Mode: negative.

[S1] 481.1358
S (over 50%): 113.024 [C5H5O3-]
W (up to 10%): 190.027 205.051 [C11H9O4-]
ID: Ion C22H25O12-, likely [M-H]- of C22H26O12; structure open. Collision energy 27.5.

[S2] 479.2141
S (over 50%): 225.113 [C12H17O4-] 243.124 [C12H19O5-] 479.213 [C21H35O12- (precursor)]
M (10 to 50%): 99.009 [C4H3O3-] 181.124 [C11H17O2-] 207.103 [C12H15O3-]
W (up to 10%): 59.014 [C2H3O2-] 101.024 [C4H5O3-] 199.135 [C11H19O3-] 433.243
ID: Ion formula C21H35O12-; adduct and structure open. Collision energy 27.5.

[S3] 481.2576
S (over 50%): 152.996 [C3H6O5P-] 481.258 [C22H42O9P- (precursor)]
M (10 to 50%): 78.959 [O3P-] 245.043 [C6H14O8P-] 253.217 [C16H29O2-]
W (up to 10%): 171.006 [C3H8O6P-] 227.033 [C6H12O7P-]
ID: Fragments are those of a lysophosphatidylglycerol. Mass fits LPG 16:1, C22H43O9P, as [M-H]-. Collision energy 27.5.

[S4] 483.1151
S (over 50%): 206.994 483.116 [C21H23O13- (precursor)]
M (10 to 50%): 208.001 222.017 [C10H6O6-•] 223.025 [C10H7O6-]
W (up to 10%): 115.040 [C5H7O3-] 205.986 221.009 367.068
ID: Ion C21H23O13-, likely [M-H]- of C21H24O13; structure open. Collision energy 27.5.

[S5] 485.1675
S (over 50%): 190.027 [C10H6O4-•] 205.051 [C11H9O4-] 485.167 [C22H29O12- (precursor)]
M (10 to 50%): 164.048 [C9H8O3-•] 223.061 [C11H11O5-]
W (up to 10%): 59.014 71.014 [C3H3O2-] 101.024 [C4H5O3-] 149.024 [C8H5O3-] 175.004
ID: Ion C22H29O12-, likely [M-H]- of C22H30O12; structure open. Collision energy 27.5.

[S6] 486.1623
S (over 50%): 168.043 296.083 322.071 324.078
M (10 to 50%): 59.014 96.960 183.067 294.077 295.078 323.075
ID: No annotation. Collision energy 27.5.

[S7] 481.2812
S (over 50%): 319.228 [C20H31O3-] 481.282 [C26H41O8- (precursor)]
M (10 to 50%): 59.014 [C2H3O2-] 71.014 [C3H3O2-] 85.029 [C4H5O2-] 101.024 [C4H5O3-] 299.201 [C20H27O2-]
W (up to 10%): 73.029 [C3H5O2-] 89.024 [C3H5O3-] 113.024 [C5H5O3-]
ID: Ion C26H41O8-, likely [M-H]- of C26H42O8; structure open. Class: Prenol lipids. Collision energy 27.5.

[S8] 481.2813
S (over 50%): 319.228 [C20H31O3-] 481.281 [C26H41O8- (precursor)]
M (10 to 50%): 59.014 [C2H3O2-] 71.014 [C3H3O2-] 73.029 [C3H5O2-] 85.030 [C4H5O2-] 101.024 [C4H5O3-] 113.025 [C5H5O3-] 299.202 [C20H27O2-]
W (up to 10%): 161.045 [C6H9O5-]
ID: Ion C26H41O8-, likely [M-H]- of C26H42O8; structure open. Class: Prenol lipids. Collision energy 27.5.

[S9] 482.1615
S (over 50%): 482.161 [C29H24NO6- (precursor)]
M (10 to 50%): 144.045 [C9H6NO-] 265.050 [C16H9O4-] 279.066 [C17H11O4-] 280.074 [C17H12O4-•] 295.098 [C18H15O4-] 437.091 452.114 [C27H18NO6- loss of C2H6] 467.138 [C28H21NO6-•]
W (up to 10%): 171.032
ID: Ion C29H24NO6-, likely [M-H]- of C29H25NO6; structure open. Collision energy 27.5.

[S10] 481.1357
S (over 50%): 163.040 [C9H7O3-] 481.135 [C22H25O12- (precursor)]
M (10 to 50%): 93.035 [C6H5O-] 119.050 [C8H7O-] 137.024 [C7H5O3-] 155.035 [C7H7O4-] 256.075 [C15H12O4-•] 271.098 [C16H15O4-] 319.082 [C16H15O7-] 319.119 [C17H19O6-]
ID: Ion C22H25O12-, likely [M-H]- of C22H26O12; structure open. Collision energy 27.5.

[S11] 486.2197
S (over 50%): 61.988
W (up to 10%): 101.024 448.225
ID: No confident match or formula. Collision energy 27.5.

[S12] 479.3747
S (over 50%): 435.385 [C28H51O3- loss of CO2]
M (10 to 50%): 59.014 [C2H3O2-] 71.050 [C4H7O-] 125.097 [C8H13O-] 134.074 [C9H10O-•] 149.097 [C10H13O-] 479.379 [C29H51O5- (precursor)]
W (up to 10%): 152.084 167.108 [C10H15O2-] 417.375 [C28H49O2- loss of CH2O3]
ID: Best ion formula, uncertain: C29H51O5-. Collision energy 27.5.

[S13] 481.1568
S (over 50%): 111.045 [C6H7O2-] 127.040 [C6H7O3-] 155.035 [C7H7O4-] 217.036 [C8H9O7-] 481.157 [C19H29O14- (precursor)]
M (10 to 50%): 72.993 [C2HO3-] 83.050 [C5H7O-] 137.024 [C7H5O3-] 199.025 [C8H7O6-] 463.146 [C19H27O13- loss of H2O]
ID: Ion formula C19H29O14-; adduct and structure open. Collision energy 27.5.

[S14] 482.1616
S (over 50%): 482.163 [C29H24NO6- (precursor)]
M (10 to 50%): 144.045 [C9H6NO-] 265.050 [C16H9O4-] 279.066 [C17H11O4-] 280.075 [C17H12O4-•] 295.098 [C18H15O4-] 437.091 452.118 467.138 [C28H21NO6-•]
W (up to 10%): 172.040 [C10H6NO2-]
ID: Ion C29H24NO6-, likely [M-H]- of C29H25NO6; structure open. Collision energy 27.5.

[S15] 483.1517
S (over 50%): 190.027 [C10H6O4-•] 205.051 [C11H9O4-] 483.151 [C22H27O12- (precursor)]
M (10 to 50%): 109.029 [C6H5O2-] 164.048 [C9H8O3-•] 219.030 [C11H7O5-] 223.061 [C11H11O5-] 265.072 [C13H13O6-] 295.083 [C14H15O7-] 325.093 [C15H17O8-]
ID: Ion C22H27O12-, likely [M-H]- of C22H28O12; structure open. Class: Cinnamic acids and derivatives. Collision energy 27.5.

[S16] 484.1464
S (over 50%): 484.147 [C21H26NO12- (precursor)]
M (10 to 50%): 59.014 [C2H3O2-] 71.014 [C3H3O2-] 89.024 [C3H5O3-] 99.009 [C4H3O3-] 101.024 [C4H5O3-] 144.082 [C10H10N-] 146.061 [C9H8NO-] 160.077 [C10H10NO-] 188.072 [C11H10NO2-]
ID: Ion formula C21H26NO12-; adduct and structure open. Collision energy 27.5.

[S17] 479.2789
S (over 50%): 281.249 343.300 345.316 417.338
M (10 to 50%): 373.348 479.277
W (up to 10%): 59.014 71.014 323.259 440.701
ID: Unknown. Collision energy 27.5.

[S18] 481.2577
S (over 50%): 245.043 [C6H14O8P-] 481.258 [C22H42O9P- (precursor)]
M (10 to 50%): 78.959 [O3P-] 152.996 [C3H6O5P-] 171.007 [C3H8O6P-] 253.218 [C16H29O2-]
W (up to 10%): 296.003 398.185
ID: Lipid: LPG 16:1 (C22H43O9P, [M-H]-). Collision energy 27.5.

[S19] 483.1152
S (over 50%): 85.029 [C4H5O2-]
M (10 to 50%): 57.035 [C3H5O-] 147.030 [C5H7O5-] 191.020 [C6H7O7-] 483.114 [C21H23O13- (precursor)]
W (up to 10%): 59.014 [C2H3O2-] 129.019 [C5H5O4-]
ID: Ion C21H23O13-, likely [M-H]- of C21H24O13; structure open. Collision energy 27.5.

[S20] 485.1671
S (over 50%): 190.027 [C10H6O4-•] 205.051 [C11H9O4-] 485.167 [C22H29O12- (precursor)]
M (10 to 50%): 164.048 [C9H8O3-•] 223.061 [C11H11O5-]
W (up to 10%): 59.014 [C2H3O2-] 71.014 [C3H3O2-] 101.024 [C4H5O3-] 113.024 [C5H5O3-] 149.024 [C8H5O3-]
ID: Ion C22H29O12-, likely [M-H]- of C22H30O12; structure open. Collision energy 27.5.

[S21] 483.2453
S (over 50%): 423.224 [C19H35O10- loss of C2H4O2]
M (10 to 50%): 59.014 [C2H3O2-] 71.014 [C3H3O2-] 101.024 [C4H5O3-] 113.024 [C5H5O3-] 277.166 [C13H25O6-]
W (up to 10%): 72.993 [C2HO3-] 73.029 [C3H5O2-] 85.029 [C4H5O2-] 161.046 [C6H9O5-]
ID: Ion formula C21H39O12-; adduct and structure open. Class: Fatty Acyls. Collision energy 27.5.

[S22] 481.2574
S (over 50%): 152.996 [C3H6O5P-] 481.258 [C22H42O9P- (precursor)]
M (10 to 50%): 78.959 [O3P-] 171.007 [C3H8O6P-] 245.043 [C6H14O8P-] 253.218 [C16H29O2-]
W (up to 10%): 227.032
ID: LPG 16:1, C22H43O9P, [M-H]-; lysophosphatidylglycerol by its class-specific fragments. Collision energy 27.5.

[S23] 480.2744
S (over 50%): 255.233 [C16H31O2-] 480.274 [C22H43NO8P- (precursor)]
M (10 to 50%): 152.996 [C3H6O5P-]
W (up to 10%): 78.959 [O3P-] 224.034
ID: Ion C22H43NO8P-, likely [M-H]- of C22H44NO8P; structure open. Class: Glycerophospholipids. Collision energy 27.5.
Ranked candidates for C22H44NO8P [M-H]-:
  CCCCCCCCCCCCCCCC(=O)OCC(O)COP(=O)(O)OCCNC=O (in silico) (0.10)
  CCCCCCCCCCCCCCCC(=O)OCC(COP(=O)(O)OCCN)OC=O (in silico) (0.07)
  not listed (0.83)

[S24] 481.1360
S (over 50%): 119.050 [C8H7O-] 137.024 [C7H5O3-] 163.040 [C9H7O3-]
M (10 to 50%): 93.034 [C6H5O-] 145.030 [C9H5O2-] 155.035 [C7H7O4-] 317.089 [C13H17O9-] 481.133 [C22H25O12- (precursor)]
W (up to 10%): 111.045 [C6H7O2-] 271.099
ID: Ion C22H25O12-, likely [M-H]- of C22H26O12; structure open. Collision energy 27.5.

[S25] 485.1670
S (over 50%): 205.051 [C11H9O4-] 265.072 [C13H13O6-] 485.167 [C22H29O12- (precursor)]
M (10 to 50%): 59.014 [C2H3O2-] 164.048 [C9H8O3-•] 190.027 [C10H6O4-•] 191.035 [C10H7O4-] 206.059 [C11H10O4-•] 221.082 [C12H13O4-] 223.061 [C11H11O5-]
ID: Ion formula C22H29O12-; adduct and structure open. Collision energy 27.5.

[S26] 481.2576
S (over 50%): 152.996 [C3H6O5P-] 481.256 [C22H42O9P- (precursor)]
M (10 to 50%): 78.959 [O3P-] 171.007 [C3H8O6P-] 245.043 [C6H14O8P-] 253.217 [C16H29O2-]
W (up to 10%): 80.963 96.970 173.010 389.204
ID: [M-H]- of LPG 16:1, C22H43O9P (rule-based lipid annotation). Collision energy 27.5.

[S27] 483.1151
S (over 50%): 206.994 208.001 483.115 [C21H23O13- (precursor)]
M (10 to 50%): 222.017 [C10H6O6-•] 223.025 [C10H7O6-]
W (up to 10%): 205.986
ID: Ion C21H23O13-, likely [M-H]- of C21H24O13; structure open. Collision energy 27.5.

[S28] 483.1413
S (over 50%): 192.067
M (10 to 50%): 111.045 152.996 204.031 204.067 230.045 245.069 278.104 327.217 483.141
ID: No confident match or formula. Collision energy 27.5.

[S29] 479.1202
S (over 50%): 127.040 [C6H7O3-] 155.035 [C7H7O4-] 217.035 [C8H9O7-]
M (10 to 50%): 72.993 [C2HO3-] 83.050 [C5H7O-] 89.024 [C3H5O3-] 111.045 [C6H7O2-] 115.040 [C5H7O3-] 199.025 [C8H7O6-] 317.197
ID: Ion formula C22H23O12-; adduct and structure open. Collision energy 27.5.

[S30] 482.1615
S (over 50%): 482.161 [C29H24NO6- (precursor)]
M (10 to 50%): 144.045 [C9H6NO-] 152.996 265.051 [C16H9O4-] 279.067 [C17H11O4-] 280.074 [C17H12O4-•] 295.098 [C18H15O4-] 437.090 452.115 [C27H18NO6- loss of C2H6] 467.139 [C28H21NO6-•]
ID: Ion C29H24NO6-, likely [M-H]- of C29H25NO6; structure open. Collision energy 27.5.

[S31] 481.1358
S (over 50%): 113.024 [C5H5O3-]
M (10 to 50%): 421.115 [C20H21O10- loss of C2H4O2]
W (up to 10%): 59.014 [C2H3O2-] 71.014 [C3H3O2-] 145.030 [C9H5O2-] 163.040 215.072 [C13H11O3-] 277.072 [C14H13O6-] 301.073 [C16H13O6-] 307.083
ID: Ion formula C22H25O12-; adduct and structure open. Collision energy 27.5.

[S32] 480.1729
S (over 50%): 71.014 [C3H3O2-]
M (10 to 50%): 97.029 [C5H5O2-] 361.150 [C16H25O9-]
W (up to 10%): 59.014 [C2H3O2-] 72.001 89.024 [C3H5O3-] 101.024 107.927 291.686 433.174
ID: Best ion formula, uncertain: C19H30NO13-. Collision energy 27.5.

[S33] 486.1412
S (over 50%): 309.065 [C17H11NO5-•] 324.088 [C18H14NO5-]
M (10 to 50%): 486.141 [C24H24NO10- (precursor)]
W (up to 10%): 308.057
ID: Ion C24H24NO10-, likely [M-H]- of C24H25NO10; structure open. Collision energy 27.5.
Ranked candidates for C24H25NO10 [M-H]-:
  COc1c(O)cc(Cc2nccc3cc4c(cc23)OCO4)cc1OC1OC(CO)C(O)C(O)C1O (in silico) (0.10)
  not listed (0.90)

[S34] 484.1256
S (over 50%): 322.072 [C18H12NO5-]
M (10 to 50%): 293.070 [C17H11NO4-•] 294.078 [C17H12NO4-] 484.126 [C24H22NO10- (precursor)]
ID: Ion C24H22NO10-, likely [M-H]- of C24H23NO10; structure open. Collision energy 27.5.

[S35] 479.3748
S (over 50%): 59.014 [C2H3O2-] 479.375 [C29H51O5- (precursor)]
M (10 to 50%): 385.312 [C26H41O2- loss of C3H10O3]
W (up to 10%): 315.305 [C23H39-] 357.317 359.297 [C24H39O2-] 373.349 [C26H45O-] 383.333 [C27H43O- loss of C2H8O4] 399.365 [C28H47O- loss of CH4O4] 419.353 [C27H47O3- loss of C2H4O2]
ID: Ion formula C29H51O5-; adduct and structure open. Collision energy 27.5.

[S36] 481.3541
S (over 50%): 151.077 [C9H11O2-]
M (10 to 50%): 61.988 109.066 [C7H9O-] 123.082 [C8H11O-] 136.053 [C8H8O2-•] 419.353 [C27H47O3- loss of CH2O3] 437.364 [C27H49O4- loss of CO2]
W (up to 10%): 133.066 [C9H9O-] 150.033 481.357 [C28H49O6- (precursor)]
ID: Ion formula C28H49O6-; adduct and structure open. Collision energy 27.5.

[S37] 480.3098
S (over 50%): 406.273 [C20H41NO5P- loss of C3H6O2]
M (10 to 50%): 59.014 [C2H3O2-] 78.959 [O3P-] 168.043 [C4H11NO4P-] 317.189 [C16H30O4P-]
W (up to 10%): 335.199 [C16H32O5P-] 480.309 [C23H47NO7P- (precursor)]
ID: Ion formula C23H47NO7P-; adduct and structure open. Collision energy 27.5.

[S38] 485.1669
S (over 50%): 190.027 [C10H6O4-•] 205.051 [C11H9O4-] 485.167 [C22H29O12- (precursor)]
M (10 to 50%): 164.048 [C9H8O3-•] 223.061 [C11H11O5-]
W (up to 10%): 59.014 [C2H3O2-] 71.014 [C3H3O2-] 149.024 [C8H5O3-] 175.004 209.045 [C10H9O5-]
ID: Ion C22H29O12-, likely [M-H]- of C22H30O12; structure open. Collision energy 27.5.

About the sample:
Organism listed for the study: Coptis chinensis
MS platform: Q Exactive
Project: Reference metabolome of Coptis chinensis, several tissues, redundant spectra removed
